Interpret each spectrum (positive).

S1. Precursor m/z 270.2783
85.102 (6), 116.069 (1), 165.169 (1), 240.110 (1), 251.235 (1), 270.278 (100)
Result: The ion is C17H36NO+. Retention time: 7.6 min.
Peaks:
  270.278: precursor
  85.102: C6H13+

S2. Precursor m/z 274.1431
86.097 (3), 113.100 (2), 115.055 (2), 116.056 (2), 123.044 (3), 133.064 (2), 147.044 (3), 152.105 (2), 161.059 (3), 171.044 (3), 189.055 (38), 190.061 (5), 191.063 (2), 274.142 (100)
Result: The ion is C16H20NO3+. Retention time: 3.9 min.
Peaks:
  274.142: precursor
  189.055: C11H9O3+ loss of C5H11N
  171.044: C11H7O2+
  161.059: C10H9O2+
  152.105: C9H14NO+
  147.044: C9H7O2+
  133.064: C9H9O+
  123.044: C7H7O2+
  115.055: C9H7+

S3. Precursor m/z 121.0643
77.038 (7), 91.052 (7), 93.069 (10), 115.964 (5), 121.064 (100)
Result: The ion is C8H9O+. Retention time: 2.7 min.
Peaks:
  121.064: precursor
  93.069: C7H9+ loss of CO
  77.038: C6H5+ loss of C2H4O

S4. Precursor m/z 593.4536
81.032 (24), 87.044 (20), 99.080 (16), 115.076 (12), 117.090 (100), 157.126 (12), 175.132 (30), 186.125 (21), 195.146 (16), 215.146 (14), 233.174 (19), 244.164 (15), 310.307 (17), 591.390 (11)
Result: The ion is C34H66KO5+. This ion alone may not settle the call. Retention time: 9.1 min.
Peaks:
  233.174: C12H25O4+
  175.132: C9H19O3+
  117.090: C6H13O2+
  115.076: C6H11O2+
  99.080: C6H11O+
  87.044: C4H7O2+

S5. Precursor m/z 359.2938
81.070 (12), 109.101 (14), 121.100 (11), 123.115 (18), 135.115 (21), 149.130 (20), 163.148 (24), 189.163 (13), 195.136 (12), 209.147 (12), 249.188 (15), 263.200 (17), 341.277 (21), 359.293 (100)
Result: The ion is C24H39O2+. Likely class: Steroids and steroid derivatives. Retention time: 6.1 min.
Peaks:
  359.293: precursor
  263.200: C17H27O2+ loss of C7H12
  195.136: C12H19O2+
  189.163: C14H21+
  163.148: C12H19+
  135.115: C10H15+
  123.115: C9H15+
  121.100: C9H13+
  109.101: C8H13+
  81.070: C6H9+

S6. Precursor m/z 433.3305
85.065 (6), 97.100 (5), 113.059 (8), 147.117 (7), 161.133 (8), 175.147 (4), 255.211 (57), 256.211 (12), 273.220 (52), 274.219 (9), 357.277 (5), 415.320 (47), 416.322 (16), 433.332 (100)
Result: The ion is C27H45O4+. Retention time: 6.4 min.
Peaks:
  433.332: precursor
  415.320: C27H43O3+ loss of H2O
  357.277: C24H37O2+ loss of C3H8O2
  273.220: C19H29O+
  255.211: C19H27+
  175.147: C13H19+
  161.133: C12H17+
  147.117: C11H15+
  113.059: C6H9O2+
  97.100: C7H13+
  85.065: C5H9O+

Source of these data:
Organism or sample type: Homo sapiens
Mass spectrometer: maXis impact HD
Study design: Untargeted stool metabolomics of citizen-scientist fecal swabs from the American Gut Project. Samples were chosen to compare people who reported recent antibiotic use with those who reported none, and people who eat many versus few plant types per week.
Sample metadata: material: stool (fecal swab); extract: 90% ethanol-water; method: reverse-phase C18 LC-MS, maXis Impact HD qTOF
Title: American Gut Phase 1 - Metabolomics
